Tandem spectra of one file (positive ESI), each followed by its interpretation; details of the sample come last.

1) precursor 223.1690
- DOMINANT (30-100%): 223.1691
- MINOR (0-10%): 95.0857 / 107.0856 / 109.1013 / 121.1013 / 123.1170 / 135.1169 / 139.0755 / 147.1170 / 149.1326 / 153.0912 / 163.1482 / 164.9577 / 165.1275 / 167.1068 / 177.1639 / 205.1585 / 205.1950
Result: C14H23O2+; most likely C14H22O2 as [M+H]+. No structure assigned. Estimated probability 0.93. Retention time: 702 s.
Peak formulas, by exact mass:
- m/z 223.1691 C14H23O2+ precursor
- m/z 205.1585 C14H21O+ (loss of H2O)
- m/z 177.1639 C13H21+ (loss of CH2O2)
- m/z 167.1068 C10H15O2+ (loss of C4H8)
- m/z 165.1275 C11H17O+ (loss of C3H6O)
- m/z 163.1482 C12H19+ (loss of C2H4O2)
- m/z 153.0912 C9H13O2+ (loss of C5H10)
- m/z 149.1326 C11H17+ (loss of C3H6O2)
- m/z 147.1170 C11H15+ (loss of C3H8O2)
- m/z 139.0755 C8H11O2+ (loss of C6H12)
- m/z 135.1169 C10H15+ (loss of C4H8O2)
- m/z 123.1170 C9H15+
- m/z 121.1013 C9H13+
- m/z 109.1013 C8H13+
- m/z 107.0856 C8H11+
- m/z 95.0857 C7H11+

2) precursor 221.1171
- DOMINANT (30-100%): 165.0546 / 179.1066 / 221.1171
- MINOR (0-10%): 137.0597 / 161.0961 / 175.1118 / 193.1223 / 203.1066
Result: The ion is C13H17O3+. Estimated probability 1.00. Retention time: 717 s.
Peak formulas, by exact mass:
- m/z 221.1171 C13H17O3+ precursor
- m/z 203.1066 C13H15O2+ (loss of H2O)
- m/z 193.1223 C12H17O2+ (loss of CO)
- m/z 179.1066 C11H15O2+ (loss of C2H2O)
- m/z 165.0546 C9H9O3+ (loss of C4H8)

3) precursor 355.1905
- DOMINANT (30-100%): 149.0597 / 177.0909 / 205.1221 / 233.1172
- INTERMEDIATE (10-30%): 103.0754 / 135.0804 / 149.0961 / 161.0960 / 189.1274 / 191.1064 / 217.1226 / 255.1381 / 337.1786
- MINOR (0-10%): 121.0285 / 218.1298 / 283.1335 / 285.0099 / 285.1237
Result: The ion is C22H27O4+. Estimated probability 1.00. Retention time: 745 s.
Peak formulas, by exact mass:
- m/z 337.1786 C22H25O3+ (loss of H2O)
- m/z 283.1335 C18H19O3+ (loss of C4H8O)
- m/z 255.1381 C17H19O2+
- m/z 233.1172 C14H17O3+
- m/z 217.1226 C14H17O2+
- m/z 205.1221 C13H17O2+
- m/z 191.1064 C12H15O2+
- m/z 189.1274 C13H17O+
- m/z 177.0909 C11H13O2+
- m/z 161.0960 C11H13O+
- m/z 149.0961 C10H13O+
- m/z 149.0597 C9H9O2+
- m/z 135.0804 C9H11O+
- m/z 121.0285 C7H5O2+
- m/z 103.0754 C5H11O2+

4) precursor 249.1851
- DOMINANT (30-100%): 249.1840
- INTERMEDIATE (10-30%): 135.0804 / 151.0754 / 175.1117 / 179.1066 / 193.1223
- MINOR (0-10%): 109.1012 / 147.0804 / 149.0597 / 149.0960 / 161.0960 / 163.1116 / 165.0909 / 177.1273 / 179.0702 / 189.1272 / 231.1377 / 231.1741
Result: C16H25O2+; most likely C16H24O2 as [M+H]+. No structure assigned. Estimated probability 0.95. Retention time: 747 s.
Peak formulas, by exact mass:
- m/z 249.1840 C16H25O2+ precursor
- m/z 231.1741 C16H23O+ (loss of H2O)
- m/z 193.1223 C12H17O2+ (loss of C4H8)
- m/z 189.1272 C13H17O+ (loss of C3H8O)
- m/z 179.1066 C11H15O2+ (loss of C5H10)
- m/z 177.1273 C12H17O+ (loss of C4H8O)
- m/z 175.1117 C12H15O+ (loss of C4H10O)
- m/z 165.0909 C10H13O2+ (loss of C6H12)
- m/z 163.1116 C11H15O+ (loss of C5H10O)
- m/z 161.0960 C11H13O+ (loss of C5H12O)
- m/z 151.0754 C9H11O2+ (loss of C7H14)
- m/z 149.0960 C10H13O+
- m/z 149.0597 C9H9O2+
- m/z 147.0804 C10H11O+
- m/z 135.0804 C9H11O+
- m/z 109.1012 C8H13+

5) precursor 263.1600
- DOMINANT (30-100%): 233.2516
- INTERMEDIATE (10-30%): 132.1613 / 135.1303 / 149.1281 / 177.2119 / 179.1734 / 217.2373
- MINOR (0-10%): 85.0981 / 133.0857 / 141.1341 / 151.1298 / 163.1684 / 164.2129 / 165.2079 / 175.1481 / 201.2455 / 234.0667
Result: Unknown. Retention time: 752 s.

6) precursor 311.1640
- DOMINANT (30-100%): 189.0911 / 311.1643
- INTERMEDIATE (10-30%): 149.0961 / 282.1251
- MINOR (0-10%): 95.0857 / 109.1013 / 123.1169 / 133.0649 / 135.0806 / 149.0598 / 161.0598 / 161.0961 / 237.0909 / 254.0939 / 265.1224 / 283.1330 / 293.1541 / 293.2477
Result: The ion is C20H23O3+. Estimated probability 1.00. Retention time: 763 s.
Peak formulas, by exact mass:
- m/z 311.1643 C20H23O3+ precursor
- m/z 293.1541 C20H21O2+ (loss of H2O)
- m/z 283.1330 C18H19O3+ (loss of C2H4)
- m/z 282.1251 C18H18O3+•
- m/z 265.1224 C18H17O2+ (loss of C2H6O)
- m/z 237.0909 C16H13O2+ (loss of C4H10O)
- m/z 189.0911 C12H13O2+
- m/z 161.0961 C11H13O+
- m/z 161.0598 C10H9O2+
- m/z 149.0961 C10H13O+
- m/z 149.0598 C9H9O2+
- m/z 135.0806 C9H11O+
- m/z 133.0649 C9H9O+
- m/z 123.1169 C9H15+
- m/z 109.1013 C8H13+
- m/z 95.0857 C7H11+

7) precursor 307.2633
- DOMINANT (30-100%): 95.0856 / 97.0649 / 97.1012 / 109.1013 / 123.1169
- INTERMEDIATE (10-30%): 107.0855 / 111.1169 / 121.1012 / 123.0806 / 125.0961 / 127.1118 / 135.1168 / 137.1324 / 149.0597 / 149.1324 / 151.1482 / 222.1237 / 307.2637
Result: C20H35O2+; most likely C20H34O2 as [M+H]+. No structure assigned. Estimated probability 0.87. Retention time: 778 s.
Peak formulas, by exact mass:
- m/z 307.2637 C20H35O2+ precursor
- m/z 151.1482 C11H19+
- m/z 149.1324 C11H17+
- m/z 137.1324 C10H17+
- m/z 135.1168 C10H15+
- m/z 127.1118 C8H15O+
- m/z 125.0961 C8H13O+
- m/z 123.1169 C9H15+
- m/z 123.0806 C8H11O+
- m/z 121.1012 C9H13+
- m/z 111.1169 C8H15+
- m/z 109.1013 C8H13+
- m/z 107.0855 C8H11+
- m/z 97.1012 C7H13+
- m/z 97.0649 C6H9O+
- m/z 95.0856 C7H11+

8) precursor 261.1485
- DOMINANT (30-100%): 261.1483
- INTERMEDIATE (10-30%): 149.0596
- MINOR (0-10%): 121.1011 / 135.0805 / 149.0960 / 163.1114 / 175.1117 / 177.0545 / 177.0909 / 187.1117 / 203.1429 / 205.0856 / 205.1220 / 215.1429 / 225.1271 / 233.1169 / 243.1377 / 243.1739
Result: The ion is C16H21O3+. Estimated probability 0.99. Retention time: 800 s.
Peak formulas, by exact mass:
- m/z 261.1483 C16H21O3+ precursor
- m/z 243.1377 C16H19O2+ (loss of H2O)
- m/z 233.1169 C14H17O3+ (loss of C2H4)
- m/z 225.1271 C16H17O+ (loss of 2 H2O)
- m/z 215.1429 C15H19O+ (loss of CH2O2)
- m/z 205.1220 C13H17O2+ (loss of C3H4O)
- m/z 205.0856 C12H13O3+ (loss of C4H8)
- m/z 203.1429 C14H19O+ (loss of C2H2O2)
- m/z 187.1117 C13H15O+ (loss of C3H6O2)
- m/z 177.0909 C11H13O2+ (loss of C5H8O)
- m/z 177.0545 C10H9O3+ (loss of C6H12)
- m/z 175.1117 C12H15O+ (loss of C4H6O2)
- m/z 163.1114 C11H15O+ (loss of C5H6O2)
- m/z 149.0960 C10H13O+
- m/z 149.0596 C9H9O2+
- m/z 135.0805 C9H11O+
- m/z 121.1011 C9H13+

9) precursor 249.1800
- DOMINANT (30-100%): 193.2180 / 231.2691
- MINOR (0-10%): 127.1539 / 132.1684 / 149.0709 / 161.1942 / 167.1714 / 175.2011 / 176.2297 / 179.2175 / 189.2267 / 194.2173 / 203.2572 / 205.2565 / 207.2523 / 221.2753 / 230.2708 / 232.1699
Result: Unknown. Retention time: 810 s.

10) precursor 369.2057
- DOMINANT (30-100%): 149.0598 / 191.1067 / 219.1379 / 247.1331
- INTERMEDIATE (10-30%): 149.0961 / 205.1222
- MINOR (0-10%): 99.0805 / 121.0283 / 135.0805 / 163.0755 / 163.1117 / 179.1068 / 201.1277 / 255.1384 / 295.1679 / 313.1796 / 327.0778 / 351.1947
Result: The ion is C23H29O4+. Likely class: Organooxygen compounds. Estimated probability 0.97. Retention time: 816 s.
Peak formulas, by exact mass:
- m/z 313.1796 C20H25O3+ (loss of C3H4O)
- m/z 295.1679 C20H23O2+ (loss of C3H6O2)
- m/z 247.1331 C15H19O3+
- m/z 219.1379 C14H19O2+
- m/z 205.1222 C13H17O2+
- m/z 191.1067 C12H15O2+
- m/z 149.0961 C10H13O+
- m/z 149.0598 C9H9O2+

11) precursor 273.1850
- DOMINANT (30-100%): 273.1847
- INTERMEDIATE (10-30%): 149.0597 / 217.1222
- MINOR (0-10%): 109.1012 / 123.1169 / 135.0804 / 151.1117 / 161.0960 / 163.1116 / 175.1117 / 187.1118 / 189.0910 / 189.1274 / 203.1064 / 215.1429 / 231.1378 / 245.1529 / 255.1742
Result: The ion is C18H25O2+. Estimated probability 1.00. Retention time: 824 s.
Peak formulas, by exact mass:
- m/z 273.1847 C18H25O2+ precursor
- m/z 255.1742 C18H23O+ (loss of H2O)
- m/z 245.1529 C16H21O2+ (loss of C2H4)
- m/z 231.1378 C15H19O2+ (loss of C3H6)
- m/z 217.1222 C14H17O2+ (loss of C4H8)
- m/z 215.1429 C15H19O+ (loss of C3H6O)
- m/z 203.1064 C13H15O2+ (loss of C5H10)
- m/z 189.1274 C13H17O+ (loss of C5H8O)
- m/z 189.0910 C12H13O2+ (loss of C6H12)
- m/z 187.1118 C13H15O+ (loss of C5H10O)
- m/z 175.1117 C12H15O+ (loss of C6H10O)
- m/z 163.1116 C11H15O+
- m/z 161.0960 C11H13O+
- m/z 151.1117 C10H15O+
- m/z 149.0597 C9H9O2+
- m/z 135.0804 C9H11O+
- m/z 123.1169 C9H15+
- m/z 109.1012 C8H13+

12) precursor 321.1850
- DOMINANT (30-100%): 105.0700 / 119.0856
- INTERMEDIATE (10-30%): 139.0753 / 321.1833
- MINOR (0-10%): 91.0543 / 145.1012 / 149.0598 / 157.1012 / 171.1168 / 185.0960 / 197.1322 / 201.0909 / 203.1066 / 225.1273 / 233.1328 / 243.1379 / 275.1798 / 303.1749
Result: The ion is C22H25O2+. Estimated probability 1.00. Retention time: 829 s.
Peak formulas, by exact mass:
- m/z 321.1833 C22H25O2+ precursor
- m/z 275.1798 C21H23+ (loss of CH2O2)
- m/z 243.1379 C16H19O2+ (loss of C6H6)
- m/z 233.1328 C18H17+ (loss of C4H8O2)
- m/z 203.1066 C13H15O2+
- m/z 171.1168 C13H15+
- m/z 157.1012 C12H13+
- m/z 149.0598 C9H9O2+
- m/z 139.0753 C8H11O2+
- m/z 119.0856 C9H11+
- m/z 105.0700 C8H9+
- m/z 91.0543 C7H7+

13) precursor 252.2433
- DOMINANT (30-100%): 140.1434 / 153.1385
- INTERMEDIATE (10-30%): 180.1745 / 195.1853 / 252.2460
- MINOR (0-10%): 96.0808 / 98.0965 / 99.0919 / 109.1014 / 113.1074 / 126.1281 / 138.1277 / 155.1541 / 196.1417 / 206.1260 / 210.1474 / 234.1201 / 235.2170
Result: C15H30N3+; most likely C15H29N3 as [M+H]+. No structure assigned. Estimated probability 0.98. Retention time: 831 s.
Peak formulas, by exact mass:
- m/z 252.2460 C15H30N3+ precursor
- m/z 195.1853 C12H23N2+ (loss of C3H7N)
- m/z 180.1745 C12H22N+ (loss of C3H8N2)
- m/z 155.1541 C9H19N2+ (loss of C6H11N)
- m/z 153.1385 C9H17N2+ (loss of C6H13N)
- m/z 140.1434 C9H18N+
- m/z 138.1277 C9H16N+
- m/z 98.0965 C6H12N+

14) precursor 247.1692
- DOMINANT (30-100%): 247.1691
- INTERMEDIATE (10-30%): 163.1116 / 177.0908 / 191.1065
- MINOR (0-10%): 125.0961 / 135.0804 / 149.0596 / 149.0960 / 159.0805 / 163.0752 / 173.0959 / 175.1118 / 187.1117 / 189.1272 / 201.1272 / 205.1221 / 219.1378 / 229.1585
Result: The ion is C16H23O2+. Estimated probability 1.00. Retention time: 833 s.
Peak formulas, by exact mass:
- m/z 247.1691 C16H23O2+ precursor
- m/z 229.1585 C16H21O+ (loss of H2O)
- m/z 219.1378 C14H19O2+ (loss of C2H4)
- m/z 205.1221 C13H17O2+ (loss of C3H6)
- m/z 201.1272 C14H17O+ (loss of C2H6O)
- m/z 191.1065 C12H15O2+ (loss of C4H8)
- m/z 189.1272 C13H17O+ (loss of C3H6O)
- m/z 187.1117 C13H15O+ (loss of C3H8O)
- m/z 177.0908 C11H13O2+ (loss of C5H10)
- m/z 175.1118 C12H15O+ (loss of C4H8O)
- m/z 173.0959 C12H13O+ (loss of C4H10O)
- m/z 163.1116 C11H15O+ (loss of C5H8O)
- m/z 163.0752 C10H11O2+ (loss of C6H12)
- m/z 159.0805 C11H11O+ (loss of C5H12O)
- m/z 149.0960 C10H13O+ (loss of C6H10O)
- m/z 149.0596 C9H9O2+ (loss of C7H14)
- m/z 135.0804 C9H11O+
- m/z 125.0961 C8H13O+

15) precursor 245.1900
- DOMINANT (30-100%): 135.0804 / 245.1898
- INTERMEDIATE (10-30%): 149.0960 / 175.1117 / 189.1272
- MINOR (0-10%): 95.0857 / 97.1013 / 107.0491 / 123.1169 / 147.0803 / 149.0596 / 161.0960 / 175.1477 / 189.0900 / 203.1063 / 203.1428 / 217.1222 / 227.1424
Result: The ion is C17H25O+. Estimated probability 0.93. Retention time: 837 s.
Peak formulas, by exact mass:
- m/z 245.1898 C17H25O+ precursor
- m/z 203.1428 C14H19O+ (loss of C3H6)
- m/z 189.1272 C13H17O+ (loss of C4H8)
- m/z 175.1477 C13H19+ (loss of C4H6O)
- m/z 175.1117 C12H15O+ (loss of C5H10)
- m/z 161.0960 C11H13O+ (loss of C6H12)
- m/z 149.0960 C10H13O+ (loss of C7H12)
- m/z 147.0803 C10H11O+ (loss of C7H14)
- m/z 135.0804 C9H11O+
- m/z 123.1169 C9H15+
- m/z 107.0491 C7H7O+
- m/z 97.1013 C7H13+
- m/z 95.0857 C7H11+

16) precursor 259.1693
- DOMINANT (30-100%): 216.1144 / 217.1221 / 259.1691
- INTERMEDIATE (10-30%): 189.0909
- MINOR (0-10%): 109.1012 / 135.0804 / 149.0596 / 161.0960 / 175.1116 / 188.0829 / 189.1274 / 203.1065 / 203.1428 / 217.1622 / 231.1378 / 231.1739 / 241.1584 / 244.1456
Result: The ion is C17H23O2+. Estimated probability 1.00. Retention time: 846 s.
Peak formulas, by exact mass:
- m/z 259.1691 C17H23O2+ precursor
- m/z 231.1378 C15H19O2+ (loss of C2H4)
- m/z 217.1221 C14H17O2+ (loss of C3H6)
- m/z 216.1144 C14H16O2+•
- m/z 189.1274 C13H17O+ (loss of C4H6O)
- m/z 189.0909 C12H13O2+ (loss of C5H10)
- m/z 161.0960 C11H13O+ (loss of C6H10O)

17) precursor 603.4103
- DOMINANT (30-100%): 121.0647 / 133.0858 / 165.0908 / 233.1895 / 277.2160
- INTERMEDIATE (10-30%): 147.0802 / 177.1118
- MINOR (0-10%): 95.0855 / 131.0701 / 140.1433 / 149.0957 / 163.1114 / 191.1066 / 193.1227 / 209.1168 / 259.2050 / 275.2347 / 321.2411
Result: Level 3: related to the [M+H]+ ion of Nonoxynol-9, CCCCCCCCCc1ccc(OCCOCCOCCOCCOCCOCCOCCOCCOCCO)cc1, with -CH2 (-14.0157 Da). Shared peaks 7, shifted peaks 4. Likely C32H58O10, observed as [M+H]+. Most simply one CH2 fewer (demethylated form or lower homolog), position undetermined. The formula is firmer than the structure. Retention time: 847 s.
Peak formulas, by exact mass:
- m/z 321.2411 C20H33O3+
- m/z 277.2160 C18H29O2+
- m/z 233.1895 C16H25O+
- m/z 209.1168 C12H17O3+
- m/z 177.1118 C8H17O4+
- m/z 165.0908 C10H13O2+
- m/z 147.0802 C10H11O+
- m/z 133.0858 C6H13O3+
- m/z 121.0647 C8H9O+

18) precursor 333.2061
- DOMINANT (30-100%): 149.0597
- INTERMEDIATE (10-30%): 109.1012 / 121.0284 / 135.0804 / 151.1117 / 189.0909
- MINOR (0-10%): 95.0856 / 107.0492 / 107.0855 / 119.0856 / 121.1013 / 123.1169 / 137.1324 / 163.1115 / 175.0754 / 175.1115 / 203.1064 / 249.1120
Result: The ion is C20H29O4+. Estimated probability 0.99. Retention time: 856 s.
Peak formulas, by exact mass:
- m/z 203.1064 C13H15O2+
- m/z 189.0909 C12H13O2+
- m/z 175.0754 C11H11O2+
- m/z 163.1115 C11H15O+
- m/z 151.1117 C10H15O+
- m/z 149.0597 C9H9O2+
- m/z 135.0804 C9H11O+
- m/z 123.1169 C9H15+
- m/z 121.0284 C7H5O2+
- m/z 119.0856 C9H11+
- m/z 109.1012 C8H13+
- m/z 107.0492 C7H7O+

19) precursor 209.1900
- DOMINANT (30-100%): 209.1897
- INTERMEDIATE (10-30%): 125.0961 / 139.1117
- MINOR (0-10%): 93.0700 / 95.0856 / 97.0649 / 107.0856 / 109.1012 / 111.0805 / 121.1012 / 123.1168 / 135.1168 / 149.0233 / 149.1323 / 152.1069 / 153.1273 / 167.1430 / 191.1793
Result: The ion is C14H25O+. Estimated probability 1.00. Retention time: 857 s.
Peak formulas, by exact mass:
- m/z 209.1897 C14H25O+ precursor
- m/z 191.1793 C14H23+ (loss of H2O)
- m/z 167.1430 C11H19O+ (loss of C3H6)
- m/z 153.1273 C10H17O+ (loss of C4H8)
- m/z 149.1323 C11H17+ (loss of C3H8O)
- m/z 139.1117 C9H15O+ (loss of C5H10)
- m/z 135.1168 C10H15+ (loss of C4H10O)
- m/z 125.0961 C8H13O+ (loss of C6H12)
- m/z 123.1168 C9H15+ (loss of C5H10O)
- m/z 121.1012 C9H13+ (loss of C5H12O)
- m/z 111.0805 C7H11O+ (loss of C7H14)
- m/z 109.1012 C8H13+
- m/z 107.0856 C8H11+
- m/z 97.0649 C6H9O+
- m/z 95.0856 C7H11+
- m/z 93.0700 C7H9+

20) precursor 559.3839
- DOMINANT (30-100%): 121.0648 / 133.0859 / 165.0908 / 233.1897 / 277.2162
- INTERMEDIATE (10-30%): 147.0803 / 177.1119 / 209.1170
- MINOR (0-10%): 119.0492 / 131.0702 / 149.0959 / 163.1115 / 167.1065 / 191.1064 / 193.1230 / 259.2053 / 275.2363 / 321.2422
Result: Level 3: related to the [M+H]+ ion of Nonoxynol-9, CCCCCCCCCc1ccc(OCCOCCOCCOCCOCCOCCOCCOCCOCCO)cc1, with -C3H6O (-58.0419 Da). 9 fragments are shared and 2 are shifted. Formula C30H54O9, [M+H]+. The scaffold is a hypothesis. Retention time: 860 s.
Peak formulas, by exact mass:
- m/z 277.2162 C18H29O2+
- m/z 233.1897 C16H25O+
- m/z 209.1170 C12H17O3+
- m/z 177.1119 C8H17O4+
- m/z 165.0908 C10H13O2+
- m/z 147.0803 C10H11O+
- m/z 133.0859 C6H13O3+
- m/z 121.0648 C8H9O+

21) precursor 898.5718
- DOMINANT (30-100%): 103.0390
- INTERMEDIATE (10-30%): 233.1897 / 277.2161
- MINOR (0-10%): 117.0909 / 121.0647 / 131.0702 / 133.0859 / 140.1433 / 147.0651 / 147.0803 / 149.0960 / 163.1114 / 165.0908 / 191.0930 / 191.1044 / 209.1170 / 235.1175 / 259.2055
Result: C44H84NO17+; most likely C44H80O17 as [M+NH4]+. No structure assigned. Estimated probability 0.97. Retention time: 870 s.
Peak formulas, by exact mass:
- m/z 277.2161 C18H29O2+
- m/z 233.1897 C16H25O+
- m/z 165.0908 C10H13O2+
- m/z 147.0803 C10H11O+
- m/z 147.0651 C6H11O4+
- m/z 133.0859 C6H13O3+
- m/z 121.0647 C8H9O+
- m/z 103.0390 C4H7O3+
Candidates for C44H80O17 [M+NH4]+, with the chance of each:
- CCCCCCCCc1ccc(OCCOCCOCCOCCOCCOCCOCCOCCOCCOCCOCCOCCOCCOCCOCC(=O)O)cc1, p=26%
- CC(C)(C)CC(C)(C)c1ccc(OCCOCCOCCOCCOCCOCCOCCOCCOCCOCCOCCOCCOCCOCCOCC(=O)O)cc1 (in silico), p=9%
- something else, p=65%

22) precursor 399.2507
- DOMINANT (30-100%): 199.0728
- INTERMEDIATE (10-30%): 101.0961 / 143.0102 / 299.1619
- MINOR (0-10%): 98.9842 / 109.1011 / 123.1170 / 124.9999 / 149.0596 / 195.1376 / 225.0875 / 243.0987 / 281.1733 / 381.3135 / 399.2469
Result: [M+H]+ of C18H39O7P. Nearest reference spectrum Tri(butoxyethyl)phosphate, CCCCOCCOP(=O)(OCCOCCCC)OCCOCCCC; the fit is partial, so an isomer is as likely. Class: Organic acids and derivatives / Organic phosphoric acids and derivatives. Retention time: 875 s.
Peak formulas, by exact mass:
- m/z 399.2469 C18H40O7P+ precursor
- m/z 299.1619 C12H28O6P+
- m/z 243.0987 C8H20O6P+
- m/z 225.0875 C8H18O5P+
- m/z 199.0728 C6H16O5P+
- m/z 143.0102 C2H8O5P+
- m/z 124.9999 C2H6O4P+
- m/z 101.0961 C6H13O+
- m/z 98.9842 H4O4P+

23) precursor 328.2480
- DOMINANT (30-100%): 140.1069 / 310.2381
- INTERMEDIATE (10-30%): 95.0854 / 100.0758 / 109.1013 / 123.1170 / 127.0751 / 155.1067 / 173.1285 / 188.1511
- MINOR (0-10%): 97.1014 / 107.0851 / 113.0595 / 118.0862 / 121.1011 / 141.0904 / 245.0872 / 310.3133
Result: Best ion formula, uncertain: C18H34NO4+. Estimated probability 0.64. Retention time: 887 s.
Peak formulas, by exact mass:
- m/z 310.2381 C18H32NO3+ (loss of H2O)
- m/z 155.1067 C9H15O2+
- m/z 141.0904 C8H13O2+
- m/z 140.1069 C8H14NO+
- m/z 127.0751 C7H11O2+
- m/z 123.1170 C9H15+
- m/z 121.1011 C9H13+
- m/z 118.0862 C5H12NO2+
- m/z 113.0595 C6H9O2+
- m/z 109.1013 C8H13+
- m/z 107.0851 C8H11+
- m/z 100.0758 C5H10NO+
- m/z 97.1014 C7H13+
- m/z 95.0854 C7H11+

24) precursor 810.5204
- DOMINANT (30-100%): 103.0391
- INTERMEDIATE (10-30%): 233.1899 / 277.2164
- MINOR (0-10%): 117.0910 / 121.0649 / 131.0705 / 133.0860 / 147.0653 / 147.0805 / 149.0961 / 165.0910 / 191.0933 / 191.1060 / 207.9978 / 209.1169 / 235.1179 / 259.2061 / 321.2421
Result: C40H76NO15+; most likely C40H72O15 as [M+NH4]+. No structure assigned. Likely class: Benzene and substituted derivatives. Estimated probability 0.98. Retention time: 895 s.
Peak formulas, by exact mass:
- m/z 277.2164 C18H29O2+
- m/z 233.1899 C16H25O+
- m/z 165.0910 C10H13O2+
- m/z 147.0805 C10H11O+
- m/z 147.0653 C6H11O4+
- m/z 133.0860 C6H13O3+
- m/z 121.0649 C8H9O+
- m/z 103.0391 C4H7O3+
Candidates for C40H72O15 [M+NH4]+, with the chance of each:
- CCCCCCCCc1ccc(OCCOCCOCCOCCOCCOCCOCCOCCOCCOCCOCCOCCOCC(=O)O)cc1, p=25%
- CC(C)(C)CC(C)(C)c1ccc(OCCOCCOCCOCCOCCOCCOCCOCCOCCOCCOCCOCCOCC(=O)O)cc1 (in silico), p=13%
- something else, p=62%

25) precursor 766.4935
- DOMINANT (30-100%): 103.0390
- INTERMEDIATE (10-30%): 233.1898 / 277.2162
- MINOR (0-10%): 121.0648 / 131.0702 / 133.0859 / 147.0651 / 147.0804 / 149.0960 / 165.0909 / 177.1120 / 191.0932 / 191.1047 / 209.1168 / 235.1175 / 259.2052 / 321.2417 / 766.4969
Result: C38H72NO14+; most likely C38H68O14 as [M+NH4]+. No structure assigned. Estimated probability 1.00. Retention time: 908 s.
Peak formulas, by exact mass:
- m/z 766.4969 C38H72NO14+ precursor
- m/z 277.2162 C18H29O2+
- m/z 235.1175 C10H19O6+
- m/z 233.1898 C16H25O+
- m/z 165.0909 C10H13O2+
- m/z 147.0804 C10H11O+
- m/z 147.0651 C6H11O4+
- m/z 133.0859 C6H13O3+
- m/z 121.0648 C8H9O+
- m/z 103.0390 C4H7O3+
Candidates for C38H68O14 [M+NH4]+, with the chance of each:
- CCCCCCCCc1ccc(OCCOCCOCCOCCOCCOCCOCCOCCOCCOCCOCCOCC(=O)O)cc1, p=20%
- CC(C)(C)CC(C)(C)c1ccc(OCCOCCOCCOCCOCCOCCOCCOCCOCCOCCOCCOCC(=O)O)cc1 (in silico), p=13%
- something else, p=67%

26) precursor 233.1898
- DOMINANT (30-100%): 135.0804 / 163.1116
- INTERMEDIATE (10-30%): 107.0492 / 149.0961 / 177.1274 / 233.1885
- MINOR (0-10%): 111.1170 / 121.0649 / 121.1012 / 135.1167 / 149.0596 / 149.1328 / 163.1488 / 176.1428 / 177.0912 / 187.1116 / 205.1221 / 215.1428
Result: The ion is C16H25O+. Estimated probability 1.00. Retention time: 914 s.
Peak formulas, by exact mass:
- m/z 233.1885 C16H25O+ precursor
- m/z 177.1274 C12H17O+ (loss of C4H8)
- m/z 163.1116 C11H15O+ (loss of C5H10)
- m/z 149.0961 C10H13O+ (loss of C6H12)
- m/z 135.0804 C9H11O+ (loss of C7H14)
- m/z 107.0492 C7H7O+
Candidates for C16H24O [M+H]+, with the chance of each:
- 6-ethoxy-1,1,4,4-tetramethyl-2,3-dihydronaphthalene, CCOc1ccc2c(c1)C(C)(C)CCC2(C)C, p=6%
- 3-ethyl-5,5,8,8-tetramethyl-6,7-dihydronaphthalen-2-ol, CCc1cc2c(cc1O)C(C)(C)CCC2(C)C, p=5%
- something else, p=89%

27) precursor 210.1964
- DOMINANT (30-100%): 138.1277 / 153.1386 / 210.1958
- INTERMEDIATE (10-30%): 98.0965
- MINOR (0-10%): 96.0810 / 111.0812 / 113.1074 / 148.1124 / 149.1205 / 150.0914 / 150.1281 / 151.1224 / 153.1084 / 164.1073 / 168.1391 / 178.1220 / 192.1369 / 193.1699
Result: C12H24N3+; most likely C12H23N3 as [M+H]+. No structure assigned. Estimated probability 0.85. Retention time: 917 s.
Peak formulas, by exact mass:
- m/z 210.1958 C12H24N3+ precursor
- m/z 193.1699 C12H21N2+ (loss of NH3)
- m/z 153.1386 C9H17N2+ (loss of C3H7N)
- m/z 138.1277 C9H16N+ (loss of C3H8N2)
- m/z 113.1074 C6H13N2+ (loss of C6H11N)
- m/z 98.0965 C6H12N+

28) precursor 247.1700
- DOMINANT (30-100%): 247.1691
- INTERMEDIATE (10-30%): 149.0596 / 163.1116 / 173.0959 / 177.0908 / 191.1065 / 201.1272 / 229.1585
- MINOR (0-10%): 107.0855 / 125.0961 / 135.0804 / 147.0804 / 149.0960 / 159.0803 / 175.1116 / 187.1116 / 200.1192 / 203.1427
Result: C16H23O2+; most likely C16H22O2 as [M+H]+. No structure assigned. Estimated probability 0.94. Retention time: 929 s.
Peak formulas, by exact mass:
- m/z 247.1691 C16H23O2+ precursor
- m/z 229.1585 C16H21O+ (loss of H2O)
- m/z 203.1427 C14H19O+ (loss of C2H4O)
- m/z 201.1272 C14H17O+ (loss of C2H6O)
- m/z 200.1192 C14H16O+•
- m/z 191.1065 C12H15O2+ (loss of C4H8)
- m/z 187.1116 C13H15O+ (loss of C3H8O)
- m/z 177.0908 C11H13O2+ (loss of C5H10)
- m/z 175.1116 C12H15O+ (loss of C4H8O)
- m/z 173.0959 C12H13O+ (loss of C4H10O)
- m/z 163.1116 C11H15O+ (loss of C5H8O)
- m/z 159.0803 C11H11O+ (loss of C5H12O)
- m/z 149.0960 C10H13O+ (loss of C6H10O)
- m/z 149.0596 C9H9O2+ (loss of C7H14)
- m/z 147.0804 C10H11O+
- m/z 135.0804 C9H11O+
- m/z 125.0961 C8H13O+
- m/z 107.0855 C8H11+

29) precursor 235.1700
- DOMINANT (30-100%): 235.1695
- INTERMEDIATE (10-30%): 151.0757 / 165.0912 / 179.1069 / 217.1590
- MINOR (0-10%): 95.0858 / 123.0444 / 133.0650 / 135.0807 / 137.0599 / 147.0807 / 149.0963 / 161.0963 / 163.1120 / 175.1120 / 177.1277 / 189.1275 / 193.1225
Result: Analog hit: Cashmeran | CC1C(C)(C)C2=C(C(=O)CCC2)C1(C)C | [M+H]+ | delta +27.9949 | +CO. (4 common, 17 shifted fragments) That gives C15H22O2 ([M+H]+). Treat the relationship as a lead only. Retention time: 935 s.
Peak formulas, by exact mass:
- m/z 235.1695 C15H23O2+ precursor
- m/z 217.1590 C15H21O+ (loss of H2O)
- m/z 193.1225 C12H17O2+ (loss of C3H6)
- m/z 189.1275 C13H17O+ (loss of C2H6O)
- m/z 179.1069 C11H15O2+ (loss of C4H8)
- m/z 177.1277 C12H17O+ (loss of C3H6O)
- m/z 175.1120 C12H15O+ (loss of C3H8O)
- m/z 165.0912 C10H13O2+ (loss of C5H10)
- m/z 163.1120 C11H15O+ (loss of C4H8O)
- m/z 161.0963 C11H13O+ (loss of C4H10O)
- m/z 151.0757 C9H11O2+ (loss of C6H12)
- m/z 149.0963 C10H13O+ (loss of C5H10O)
- m/z 147.0807 C10H11O+ (loss of C5H12O)
- m/z 137.0599 C8H9O2+ (loss of C7H14)
- m/z 135.0807 C9H11O+
- m/z 133.0650 C9H9O+
- m/z 123.0444 C7H7O2+
- m/z 95.0858 C7H11+

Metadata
Organism or sample type: Homo sapiens
Acquired on: LTQ Orbitrap Velos
Material: primary human airway epithelial cells
Time: 24 h
Treatment: icMERS-CoV infection
Method: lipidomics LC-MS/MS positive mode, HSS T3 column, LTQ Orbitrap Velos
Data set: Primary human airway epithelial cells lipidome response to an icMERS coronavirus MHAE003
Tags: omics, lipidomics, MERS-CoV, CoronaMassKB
